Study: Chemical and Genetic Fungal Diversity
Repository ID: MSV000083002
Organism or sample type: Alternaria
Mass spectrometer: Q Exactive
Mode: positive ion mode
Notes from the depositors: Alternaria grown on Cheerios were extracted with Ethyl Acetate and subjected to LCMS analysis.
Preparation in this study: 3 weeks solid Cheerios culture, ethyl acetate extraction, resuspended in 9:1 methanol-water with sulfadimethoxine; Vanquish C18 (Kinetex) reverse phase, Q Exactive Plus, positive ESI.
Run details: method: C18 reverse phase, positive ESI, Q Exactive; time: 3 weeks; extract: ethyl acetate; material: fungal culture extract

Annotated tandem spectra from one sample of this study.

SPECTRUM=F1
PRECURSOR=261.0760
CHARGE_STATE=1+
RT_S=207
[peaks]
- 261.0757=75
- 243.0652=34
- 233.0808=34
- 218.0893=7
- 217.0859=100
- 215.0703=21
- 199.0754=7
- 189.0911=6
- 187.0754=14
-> Likely formula C14H12O5 ([M+H]+, ion C14H13O5+). Confidence 0.90.
Peak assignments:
187.0754 C12H11O2+ (C2H2O3 lost)
189.0911 C12H13O2+ (C2O3 lost)
199.0754 C13H11O2+ (CH2O3 lost)
215.0703 C13H11O3+ (CH2O2 lost)
217.0859 C13H13O3+ (CO2 lost)
233.0808 C13H13O4+ (CO lost)
243.0652 C14H11O4+ (H2O lost)
261.0757 C14H13O5+ (precursor)
Possible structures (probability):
1-deoxyrubralactone, COc1cc(O)c2c(=O)oc3c(c2c1)C(C)CC3=O as [M+H]+ (0.19)
Alternarienonic acid, COc1cc(O)c(C(=O)O)c(C2=C(C)CC(O)C2=O)c1 as [M+H-H2O]+ (0.07)
other (0.74)

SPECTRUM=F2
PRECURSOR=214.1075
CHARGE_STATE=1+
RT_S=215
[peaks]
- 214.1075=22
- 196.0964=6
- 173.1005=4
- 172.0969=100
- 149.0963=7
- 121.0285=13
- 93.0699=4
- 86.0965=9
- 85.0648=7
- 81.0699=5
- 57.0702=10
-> The ion is C10H16NO4+. Confidence 1.00.
Peak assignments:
57.0702 C4H9+
81.0699 C6H9+
85.0648 C5H9O+
86.0965 C5H12N+
93.0699 C7H9+
121.0285 C7H5O2+ (C3H11NO2 lost)
172.0969 C8H14NO3+ (C2H2O lost)
196.0964 C10H14NO3+ (H2O lost)
214.1075 C10H16NO4+ (precursor)

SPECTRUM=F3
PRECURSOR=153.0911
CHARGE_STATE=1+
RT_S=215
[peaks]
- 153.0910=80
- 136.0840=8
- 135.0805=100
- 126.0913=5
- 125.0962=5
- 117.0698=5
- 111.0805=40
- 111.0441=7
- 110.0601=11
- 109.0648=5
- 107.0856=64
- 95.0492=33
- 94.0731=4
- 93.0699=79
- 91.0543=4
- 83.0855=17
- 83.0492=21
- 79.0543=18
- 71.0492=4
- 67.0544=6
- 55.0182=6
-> The ion is C9H13O2+. Confidence 1.00.
Peak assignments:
55.0182 C3H3O+ (C6H10O lost)
67.0544 C5H7+ (C4H6O2 lost)
71.0492 C4H7O+ (C5H6O lost)
79.0543 C6H7+ (C3H6O2 lost)
83.0492 C5H7O+ (C4H6O lost)
83.0855 C6H11+ (C3H2O2 lost)
91.0543 C7H7+ (C2H6O2 lost)
93.0699 C7H9+ (C2H4O2 lost)
95.0492 C6H7O+ (C3H6O lost)
107.0856 C8H11+ (CH2O2 lost)
109.0648 C7H9O+ (C2H4O lost)
111.0441 C6H7O2+ (C3H6 lost)
111.0805 C7H11O+ (C2H2O lost)
117.0698 C9H9+ (2 H2O lost)
125.0962 C8H13O+ (CO lost)
135.0805 C9H11O+ (H2O lost)
153.0910 C9H13O2+ (precursor)

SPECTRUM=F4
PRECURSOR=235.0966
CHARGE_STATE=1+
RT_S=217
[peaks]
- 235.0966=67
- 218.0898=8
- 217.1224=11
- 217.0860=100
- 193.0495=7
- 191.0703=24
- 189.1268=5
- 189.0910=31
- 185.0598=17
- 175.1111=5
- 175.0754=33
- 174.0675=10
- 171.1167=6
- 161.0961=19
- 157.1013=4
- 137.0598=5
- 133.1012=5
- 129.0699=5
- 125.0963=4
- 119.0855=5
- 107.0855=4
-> Likely formula C13H14O4 ([M+H]+, ion C13H15O4+). Confidence 0.83.
Peak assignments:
107.0855 C8H11+
119.0855 C9H11+
129.0699 C10H9+
137.0598 C8H9O2+ (C5H6O2 lost)
157.1013 C12H13+ (CH2O4 lost)
161.0961 C11H13O+ (C2H2O3 lost)
175.0754 C11H11O2+ (C2H4O2 lost)
185.0598 C12H9O2+ (CH6O2 lost)
189.0910 C12H13O2+ (CH2O2 lost)
191.0703 C11H11O3+ (C2H4O lost)
193.0495 C10H9O4+ (C3H6 lost)
217.0860 C13H13O3+ (H2O lost)
235.0966 C13H15O4+ (precursor)

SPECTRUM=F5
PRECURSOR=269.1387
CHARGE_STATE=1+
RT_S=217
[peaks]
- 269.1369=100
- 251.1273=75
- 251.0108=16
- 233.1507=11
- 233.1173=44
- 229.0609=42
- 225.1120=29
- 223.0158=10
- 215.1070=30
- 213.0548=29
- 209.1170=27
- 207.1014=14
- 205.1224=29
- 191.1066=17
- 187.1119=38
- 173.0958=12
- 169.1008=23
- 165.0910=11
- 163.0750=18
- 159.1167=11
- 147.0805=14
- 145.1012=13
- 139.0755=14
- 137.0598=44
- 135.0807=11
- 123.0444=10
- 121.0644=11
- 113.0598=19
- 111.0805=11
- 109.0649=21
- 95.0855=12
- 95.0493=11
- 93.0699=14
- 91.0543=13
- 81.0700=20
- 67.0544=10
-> The ion is C14H21O5+. Confidence 1.00.
Peak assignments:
67.0544 C5H7+
81.0700 C6H9+
91.0543 C7H7+
93.0699 C7H9+
95.0493 C6H7O+
95.0855 C7H11+
109.0649 C7H9O+
111.0805 C7H11O+
113.0598 C6H9O2+
121.0644 C8H9O+
123.0444 C7H7O2+
135.0807 C9H11O+
137.0598 C8H9O2+
139.0755 C8H11O2+
145.1012 C11H13+
147.0805 C10H11O+
159.1167 C12H15+
163.0750 C10H11O2+
165.0910 C10H13O2+
169.1008 C13H13+
173.0958 C12H13O+ (C2H8O4 lost)
187.1119 C13H15O+ (CH6O4 lost)
191.1066 C12H15O2+ (C2H6O3 lost)
205.1224 C13H17O2+ (CH2O2 + H2O lost)
207.1014 C12H15O3+ (C2H6O2 lost)
209.1170 C12H17O3+ (C2H4O2 lost)
215.1070 C14H15O2+ (3 H2O lost)
225.1120 C12H17O4+ (C2H4O lost)
233.1173 C14H17O3+ (2 H2O lost)
251.1273 C14H19O4+ (H2O lost)
269.1369 C14H21O5+ (precursor)

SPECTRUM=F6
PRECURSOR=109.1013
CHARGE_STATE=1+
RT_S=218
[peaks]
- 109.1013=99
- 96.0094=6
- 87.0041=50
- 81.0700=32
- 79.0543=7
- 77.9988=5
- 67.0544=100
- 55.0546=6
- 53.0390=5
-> The ion is C8H13+. May be an in-source fragment. Confidence 1.00.
Peak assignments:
53.0390 C4H5+ (C4H8 lost)
55.0546 C4H7+ (C4H6 lost)
67.0544 C5H7+ (C3H6 lost)
79.0543 C6H7+ (C2H6 lost)
81.0700 C6H9+ (C2H4 lost)
109.1013 C8H13+ (precursor)

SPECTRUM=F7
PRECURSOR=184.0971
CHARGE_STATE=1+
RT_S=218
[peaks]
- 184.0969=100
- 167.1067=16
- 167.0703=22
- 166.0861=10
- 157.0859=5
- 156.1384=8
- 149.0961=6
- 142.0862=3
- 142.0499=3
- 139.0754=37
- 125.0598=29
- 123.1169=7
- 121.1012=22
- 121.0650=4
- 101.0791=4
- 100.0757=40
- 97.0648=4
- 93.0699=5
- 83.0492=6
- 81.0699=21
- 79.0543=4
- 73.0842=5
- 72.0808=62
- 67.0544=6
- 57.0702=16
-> The ion is C9H14NO3+. Confidence 1.00.
Peak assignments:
57.0702 C4H9+
67.0544 C5H7+
72.0808 C4H10N+
79.0543 C6H7+
81.0699 C6H9+
83.0492 C5H7O+
93.0699 C7H9+ (C2H5NO3 lost)
97.0648 C6H9O+ (C3H5NO2 lost)
100.0757 C5H10NO+ (C4H4O2 lost)
121.0650 C8H9O+ (CH5NO2 lost)
125.0598 C7H9O2+ (C2H5NO lost)
139.0754 C8H11O2+ (CH3NO lost)
142.0499 C6H8NO3+ (C3H6 lost)
142.0862 C7H12NO2+ (C2H2O lost)
157.0859 C8H13O3+ (HCN lost)
166.0861 C9H12NO2+ (H2O lost)
167.0703 C9H11O3+ (NH3 lost)
184.0969 C9H14NO3+ (precursor)

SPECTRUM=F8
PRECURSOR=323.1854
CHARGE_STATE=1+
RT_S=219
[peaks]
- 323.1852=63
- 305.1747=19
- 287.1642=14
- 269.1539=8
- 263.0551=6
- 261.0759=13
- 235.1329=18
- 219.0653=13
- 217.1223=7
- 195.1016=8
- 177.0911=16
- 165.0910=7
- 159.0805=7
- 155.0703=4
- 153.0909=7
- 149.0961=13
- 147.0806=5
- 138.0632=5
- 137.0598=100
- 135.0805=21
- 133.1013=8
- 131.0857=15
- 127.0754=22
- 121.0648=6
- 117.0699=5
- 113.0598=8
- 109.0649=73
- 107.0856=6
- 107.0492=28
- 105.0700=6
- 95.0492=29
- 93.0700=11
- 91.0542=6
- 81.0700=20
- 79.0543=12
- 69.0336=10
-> The ion is C18H27O5+. Confidence 0.99.
Peak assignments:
69.0336 C4H5O+
79.0543 C6H7+
81.0700 C6H9+
91.0542 C7H7+
93.0700 C7H9+
95.0492 C6H7O+
105.0700 C8H9+
107.0492 C7H7O+
107.0856 C8H11+
109.0649 C7H9O+
113.0598 C6H9O2+
117.0699 C9H9+
121.0648 C8H9O+
127.0754 C7H11O2+
131.0857 C10H11+
135.0805 C9H11O+
137.0598 C8H9O2+
147.0806 C10H11O+
149.0961 C10H13O+
153.0909 C9H13O2+
155.0703 C8H11O3+
159.0805 C11H11O+
165.0910 C10H13O2+
177.0911 C11H13O2+
195.1016 C11H15O3+
217.1223 C14H17O2+
235.1329 C14H19O3+ (C4H8O2 lost)
269.1539 C18H21O2+ (3 H2O lost)
287.1642 C18H23O3+ (2 H2O lost)
305.1747 C18H25O4+ (H2O lost)
323.1852 C18H27O5+ (precursor)

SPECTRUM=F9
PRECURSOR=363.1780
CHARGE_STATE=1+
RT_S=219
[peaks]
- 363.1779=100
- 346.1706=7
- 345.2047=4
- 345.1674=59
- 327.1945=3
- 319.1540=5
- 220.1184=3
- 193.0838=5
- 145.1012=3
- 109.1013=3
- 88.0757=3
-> Likely formula C18H28O6 ([M+Na]+, ion C18H28NaO6+). Confidence 0.92.
Peak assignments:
109.1013 C8H13+
145.1012 C11H13+
193.0838 C9H14NaO3+
345.1674 C18H26NaO5+ (H2O lost)
363.1779 C18H28NaO6+ (precursor)

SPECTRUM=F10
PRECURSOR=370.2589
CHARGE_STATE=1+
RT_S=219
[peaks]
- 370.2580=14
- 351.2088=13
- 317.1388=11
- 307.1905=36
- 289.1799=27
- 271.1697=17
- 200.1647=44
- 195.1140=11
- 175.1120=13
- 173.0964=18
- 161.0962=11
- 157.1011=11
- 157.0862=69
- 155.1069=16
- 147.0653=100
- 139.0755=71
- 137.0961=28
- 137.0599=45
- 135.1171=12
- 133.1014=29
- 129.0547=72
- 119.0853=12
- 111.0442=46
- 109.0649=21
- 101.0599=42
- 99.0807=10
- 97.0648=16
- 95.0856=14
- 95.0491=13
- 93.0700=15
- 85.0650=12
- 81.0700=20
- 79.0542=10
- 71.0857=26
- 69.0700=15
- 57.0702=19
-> The ion is C20H36NO5+. Confidence 0.99.
Peak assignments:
57.0702 C4H9+
69.0700 C5H9+
71.0857 C5H11+
79.0542 C6H7+
81.0700 C6H9+
85.0650 C5H9O+
93.0700 C7H9+
95.0491 C6H7O+
95.0856 C7H11+
97.0648 C6H9O+
99.0807 C6H11O+
101.0599 C5H9O2+
109.0649 C7H9O+
111.0442 C6H7O2+
119.0853 C9H11+
129.0547 C6H9O3+
135.1171 C10H15+
137.0599 C8H9O2+
137.0961 C9H13O+
139.0755 C8H11O2+
147.0653 C6H11O4+
155.1069 C9H15O2+
157.0862 C8H13O3+
157.1011 C12H13+
161.0962 C11H13O+
173.0964 C12H13O+
175.1120 C12H15O+
200.1647 C11H22NO2+
271.1697 C18H23O2+ (C2H13NO3 lost)
289.1799 C18H25O3+ (C2H11NO2 lost)
307.1905 C18H27O4+ (C2H9NO lost)
370.2580 C20H36NO5+ (precursor)

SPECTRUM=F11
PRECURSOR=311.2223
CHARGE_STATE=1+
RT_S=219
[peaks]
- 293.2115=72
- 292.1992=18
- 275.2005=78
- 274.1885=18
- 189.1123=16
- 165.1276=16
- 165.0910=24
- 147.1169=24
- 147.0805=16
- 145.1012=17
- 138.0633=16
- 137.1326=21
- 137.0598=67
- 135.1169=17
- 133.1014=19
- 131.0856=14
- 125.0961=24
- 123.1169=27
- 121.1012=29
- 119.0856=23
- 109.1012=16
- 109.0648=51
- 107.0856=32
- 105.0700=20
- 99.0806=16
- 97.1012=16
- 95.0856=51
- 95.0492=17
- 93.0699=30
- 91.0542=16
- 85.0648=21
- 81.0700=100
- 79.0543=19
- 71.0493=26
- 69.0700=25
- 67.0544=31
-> The ion is C18H31O4+. Confidence 1.00.
Peak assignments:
67.0544 C5H7+
69.0700 C5H9+
71.0493 C4H7O+
79.0543 C6H7+
81.0700 C6H9+
85.0648 C5H9O+
91.0542 C7H7+
93.0699 C7H9+
95.0492 C6H7O+
95.0856 C7H11+
97.1012 C7H13+
99.0806 C6H11O+
105.0700 C8H9+
107.0856 C8H11+
109.0648 C7H9O+
109.1012 C8H13+
119.0856 C9H11+
123.1169 C9H15+
125.0961 C8H13O+
131.0856 C10H11+
135.1169 C10H15+
137.0598 C8H9O2+
137.1326 C10H17+
145.1012 C11H13+
147.0805 C10H11O+
147.1169 C11H15+
165.0910 C10H13O2+
165.1276 C11H17O+
189.1123 C9H17O4+
275.2005 C18H27O2+ (2 H2O lost)
293.2115 C18H29O3+ (H2O lost)

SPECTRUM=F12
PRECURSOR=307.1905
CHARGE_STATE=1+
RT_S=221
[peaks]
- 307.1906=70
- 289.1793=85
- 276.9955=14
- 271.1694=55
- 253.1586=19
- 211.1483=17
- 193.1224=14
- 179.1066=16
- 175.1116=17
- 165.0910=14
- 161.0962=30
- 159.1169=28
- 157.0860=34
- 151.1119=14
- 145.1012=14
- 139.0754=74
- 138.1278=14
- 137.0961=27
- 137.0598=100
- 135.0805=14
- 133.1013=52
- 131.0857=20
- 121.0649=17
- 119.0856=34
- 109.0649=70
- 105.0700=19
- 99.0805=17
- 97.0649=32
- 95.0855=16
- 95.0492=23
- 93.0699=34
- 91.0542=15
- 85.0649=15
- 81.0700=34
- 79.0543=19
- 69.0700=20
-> The ion is C18H27O4+. Confidence 1.00.
Peak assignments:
69.0700 C5H9+
79.0543 C6H7+
81.0700 C6H9+
85.0649 C5H9O+
91.0542 C7H7+
93.0699 C7H9+
95.0492 C6H7O+
95.0855 C7H11+
97.0649 C6H9O+
99.0805 C6H11O+
105.0700 C8H9+
109.0649 C7H9O+
119.0856 C9H11+
121.0649 C8H9O+
131.0857 C10H11+
135.0805 C9H11O+
137.0598 C8H9O2+
137.0961 C9H13O+
139.0754 C8H11O2+
145.1012 C11H13+
151.1119 C10H15O+
157.0860 C8H13O3+
159.1169 C12H15+
161.0962 C11H13O+
165.0910 C10H13O2+
175.1116 C12H15O+
179.1066 C11H15O2+
193.1224 C12H17O2+
211.1483 C16H19+ (C2H8O4 lost)
253.1586 C18H21O+ (3 H2O lost)
271.1694 C18H23O2+ (2 H2O lost)
289.1793 C18H25O3+ (H2O lost)
307.1906 C18H27O4+ (precursor)
